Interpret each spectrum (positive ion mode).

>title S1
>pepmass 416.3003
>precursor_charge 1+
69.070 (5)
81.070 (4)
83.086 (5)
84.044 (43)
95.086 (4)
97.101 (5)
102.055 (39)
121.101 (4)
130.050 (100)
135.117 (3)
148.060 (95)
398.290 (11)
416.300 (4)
Ion C22H42NO6+, likely [M+H]+ of C22H41NO6; structure open. Confidence 0.99. Retention time: 4.5 min.
Peak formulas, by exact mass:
- 416.300 precursor
- 398.290 C22H40NO5+ (H2O lost)
- 148.060 C5H10NO4+
- 130.050 C5H8NO3+
- 102.055 C4H8NO2+
- 97.101 C7H13+
- 84.044 C4H6NO+
- 83.086 C6H11+
- 69.070 C5H9+
Candidates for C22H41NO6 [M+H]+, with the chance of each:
- CCCCCCCCCCCCCCC(O)CC(=O)NC(CCC(=O)O)C(=O)O (in silico) (19%)
- not listed (81%)

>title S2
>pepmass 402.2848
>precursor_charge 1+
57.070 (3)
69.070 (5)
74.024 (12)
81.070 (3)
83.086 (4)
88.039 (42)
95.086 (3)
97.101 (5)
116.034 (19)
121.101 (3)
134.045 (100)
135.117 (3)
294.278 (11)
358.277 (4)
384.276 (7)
Ion C21H40NO6+, likely [M+H]+ of C21H39NO6; structure open. Confidence 0.97. Retention time: 4.5 min.
Peak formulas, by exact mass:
- 384.276 C21H38NO5+ (H2O lost)
- 294.278 C19H36NO+ (C2H4O5 lost)
- 134.045 C4H8NO4+
- 116.034 C4H6NO3+
- 97.101 C7H13+
- 88.039 C3H6NO2+
- 83.086 C6H11+
- 74.024 C2H4NO2+
- 69.070 C5H9+

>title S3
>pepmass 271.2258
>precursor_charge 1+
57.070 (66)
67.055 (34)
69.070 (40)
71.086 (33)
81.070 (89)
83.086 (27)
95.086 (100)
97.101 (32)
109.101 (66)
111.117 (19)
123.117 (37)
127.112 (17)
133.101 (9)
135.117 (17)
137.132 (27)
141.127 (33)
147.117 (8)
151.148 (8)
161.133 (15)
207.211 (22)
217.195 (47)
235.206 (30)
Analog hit: 8-hydroxy-8-(3-octyloxiran-2-yl)octanoic acid | CCCCCCCCC1OC1C(O)CCCCCCC(=O)O | [M+H]+ | delta -44.0262 | -C2H4O. So [M+H]+ of C16H30O3. The formula is firmer than the structure. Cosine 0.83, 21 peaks. Retention time: 4.5 min.
Peak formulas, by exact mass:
- 235.206 C16H27O+ (2 H2O lost)
- 217.195 C16H25+ (3 H2O lost)
- 141.127 C9H17O+ (C7H14O2 lost)
- 137.132 C10H17+ (C6H14O3 lost)
- 135.117 C10H15+ (C6H16O3 lost)
- 133.101 C10H13+ (C6H18O3 lost)
- 123.117 C9H15+ (C7H16O3 lost)
- 111.117 C8H15+ (C8H16O3 lost)
- 109.101 C8H13+ (C8H18O3 lost)
- 97.101 C7H13+ (C9H18O3 lost)
- 95.086 C7H11+ (C9H20O3 lost)
- 83.086 C6H11+ (C10H20O3 lost)
- 81.070 C6H9+ (C10H22O3 lost)
- 71.086 C5H11+
- 69.070 C5H9+
- 67.055 C5H7+
- 57.070 C4H9+

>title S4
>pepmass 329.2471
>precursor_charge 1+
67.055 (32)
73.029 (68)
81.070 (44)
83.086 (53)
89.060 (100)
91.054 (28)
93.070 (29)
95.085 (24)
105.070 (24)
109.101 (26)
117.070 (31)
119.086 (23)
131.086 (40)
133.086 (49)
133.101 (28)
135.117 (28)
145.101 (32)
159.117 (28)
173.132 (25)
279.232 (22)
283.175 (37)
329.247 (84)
Ion formula C22H33O2+; adduct and structure open. Confidence 1.00. Retention time: 4.6 min.
Peak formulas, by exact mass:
- 329.247 precursor
- 279.232 C18H31O2+ (C4H2 lost)
- 173.132 C13H17+ (C9H16O2 lost)
- 159.117 C12H15+ (C10H18O2 lost)
- 145.101 C11H13+ (C11H20O2 lost)
- 135.117 C10H15+ (C12H18O2 lost)
- 133.101 C10H13+ (C12H20O2 lost)
- 131.086 C10H11+ (C12H22O2 lost)
- 119.086 C9H11+
- 117.070 C9H9+
- 109.101 C8H13+
- 105.070 C8H9+
- 95.085 C7H11+
- 93.070 C7H9+
- 91.054 C7H7+
- 83.086 C6H11+
- 81.070 C6H9+
- 73.029 C3H5O2+
- 67.055 C5H7+

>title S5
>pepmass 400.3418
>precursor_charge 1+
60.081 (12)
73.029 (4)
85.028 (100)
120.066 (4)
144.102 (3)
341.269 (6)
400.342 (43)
Ion formula C23H46NO4+; adduct and structure open. Class: Fatty Acyls. Confidence 1.00. Retention time: 4.6 min.
Peak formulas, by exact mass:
- 400.342 precursor
- 341.269 C20H37O4+ (C3H9N lost)
- 85.028 C4H5O2+
- 60.081 C3H10N+

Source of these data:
Source given for the study: environmental samples
Instrument: Q Exactive
Preparation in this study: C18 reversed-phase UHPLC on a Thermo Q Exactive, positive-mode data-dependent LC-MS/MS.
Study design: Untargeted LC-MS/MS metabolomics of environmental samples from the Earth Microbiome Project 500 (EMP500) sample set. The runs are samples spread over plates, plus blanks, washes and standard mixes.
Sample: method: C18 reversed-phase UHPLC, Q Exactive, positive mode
Project: EMP 500 Metabolomics
Repository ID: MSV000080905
